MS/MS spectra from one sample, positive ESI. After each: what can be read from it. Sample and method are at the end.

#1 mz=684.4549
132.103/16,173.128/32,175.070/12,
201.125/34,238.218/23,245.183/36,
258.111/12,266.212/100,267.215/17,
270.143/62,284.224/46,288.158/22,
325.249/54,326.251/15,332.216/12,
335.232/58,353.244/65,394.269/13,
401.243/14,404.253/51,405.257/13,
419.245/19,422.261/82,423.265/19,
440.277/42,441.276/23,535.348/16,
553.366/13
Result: Ion C34H62N5O9+, likely [M+H]+ of C34H61N5O9; structure open. Class: Peptidomimetics. (p = 0.98). Retention 6.6 min.
Peaks:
  m/z 553.366 C33H49N2O5+ loss of CH13N3O4
  m/z 441.276 C23H39NO7+•
  m/z 440.277 C22H38N3O6+
  m/z 422.261 C17H36N5O7+
  m/z 419.245 C24H35O6+
  m/z 404.253 C17H34N5O6+
  m/z 353.244 C19H33N2O4+
  m/z 332.216 C24H28O+•
  m/z 325.249 C18H33N2O3+
  m/z 284.224 C16H30NO3+
  m/z 270.143 C7H20N5O6+
  m/z 266.212 C16H28NO2+
  m/z 238.218 C15H28NO+
  m/z 201.125 C9H17N2O3+
  m/z 132.103 C6H14NO2+

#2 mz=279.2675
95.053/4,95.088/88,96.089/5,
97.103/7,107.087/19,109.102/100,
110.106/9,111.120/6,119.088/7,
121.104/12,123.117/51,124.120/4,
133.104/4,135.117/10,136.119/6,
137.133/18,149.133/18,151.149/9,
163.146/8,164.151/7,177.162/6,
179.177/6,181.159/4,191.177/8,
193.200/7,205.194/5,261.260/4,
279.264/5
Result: Ion C19H35O+, likely [M+H]+ of C19H34O; structure open. (p = 0.90). Retention 6.0 min.
Ranked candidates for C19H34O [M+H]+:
  C=C1CCC2C(C)(C)CCCC2(C)C1CCC(C)CO 7%
  2,6,10,14-tetramethylpentadeca-5,9,13-trien-1-ol, CC(C)=CCCC(C)=CCCC(C)=CCCC(C)CO 3%
  none of these 90%
Peaks:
  m/z 261.260 C19H33+ loss of H2O
  m/z 151.149 C11H19+ loss of C8H16O
  m/z 149.133 C11H17+ loss of C8H18O
  m/z 137.133 C10H17+ loss of C9H18O
  m/z 135.117 C10H15+ loss of C9H20O
  m/z 123.117 C9H15+ loss of C10H20O
  m/z 109.102 C8H13+ loss of C11H22O

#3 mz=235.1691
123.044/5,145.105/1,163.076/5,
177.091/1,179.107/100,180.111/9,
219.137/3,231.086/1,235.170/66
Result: [M+H]+ of C15H22O2: 3,5-Ditert-butyl-4-hydroxybenzaldehyde, CC(C)(C)c1cc(C=O)cc(C(C)(C)C)c1O. (p = 0.91). Retention 6.1 min.
Ranked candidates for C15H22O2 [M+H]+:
  3,5-Ditert-butyl-4-hydroxybenzaldehyde, CC(C)(C)c1cc(C=O)cc(C(C)(C)C)c1O 91%
  3,5-Di-tert-butylsalicylaldehyde, CC(C)(C)c1cc(C=O)c(O)c(C(C)(C)C)c1 5%
  none of these 4%
Peaks:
  m/z 235.170 C15H23O2+ (precursor)
  m/z 179.107 C11H15O2+ from *c1cc(C=O)cc(C(C)(C)C)c1O
  m/z 163.076 C10H11O2+ loss of C5H12
  m/z 123.044 C7H7O2+ loss of C8H16

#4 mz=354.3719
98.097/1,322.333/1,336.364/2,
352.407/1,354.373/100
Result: Ion formula C23H48NO+; adduct and structure open. (p = 0.97). Retention 9.6 min.
Peaks:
  m/z 354.373 C23H48NO+ (precursor)
  m/z 336.364 C23H46N+ loss of H2O
  m/z 98.097 C6H12N+

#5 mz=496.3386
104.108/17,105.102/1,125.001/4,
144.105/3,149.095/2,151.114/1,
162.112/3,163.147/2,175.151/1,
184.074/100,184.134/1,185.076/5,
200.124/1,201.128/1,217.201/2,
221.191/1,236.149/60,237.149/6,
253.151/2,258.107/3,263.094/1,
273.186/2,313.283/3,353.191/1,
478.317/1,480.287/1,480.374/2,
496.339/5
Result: [M+H]+ of LPC 16:0, C24H50NO7P (rule-based lipid annotation). Retention 6.1 min.
Peaks:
  m/z 496.339 C24H51NO7P+ (precursor)
  m/z 237.149 C14H21O3+
  m/z 184.074 C5H15NO4P+
  m/z 104.108 C5H14NO+

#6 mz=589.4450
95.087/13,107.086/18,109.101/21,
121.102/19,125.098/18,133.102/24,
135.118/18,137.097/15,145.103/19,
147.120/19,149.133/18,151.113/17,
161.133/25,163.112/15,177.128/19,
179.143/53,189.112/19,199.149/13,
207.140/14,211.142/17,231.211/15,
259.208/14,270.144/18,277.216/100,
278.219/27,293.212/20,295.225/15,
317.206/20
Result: Ion formula C36H61O6+; adduct and structure open. (p = 0.99). Retention 6.2 min.
Peaks:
  m/z 293.212 C18H29O3+
  m/z 277.216 C18H29O2+
  m/z 231.211 C17H27+
  m/z 207.140 C13H19O2+
  m/z 199.149 C15H19+
  m/z 189.112 C9H17O4+
  m/z 179.143 C12H19O+
  m/z 177.128 C12H17O+
  m/z 163.112 C11H15O+
  m/z 161.133 C12H17+
  m/z 151.113 C10H15O+
  m/z 149.133 C11H17+
  m/z 145.103 C11H13+
  m/z 137.097 C9H13O+
  m/z 135.118 C10H15+
  m/z 133.102 C10H13+
  m/z 121.102 C9H13+
  m/z 109.101 C8H13+
  m/z 107.086 C8H11+

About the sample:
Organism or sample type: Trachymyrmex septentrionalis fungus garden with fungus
MS platform: maXis
Method: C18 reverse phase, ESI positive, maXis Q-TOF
Strain: JKS1884
Extract: dichloromethane-methanol 2:1
Material: fungus garden
Title: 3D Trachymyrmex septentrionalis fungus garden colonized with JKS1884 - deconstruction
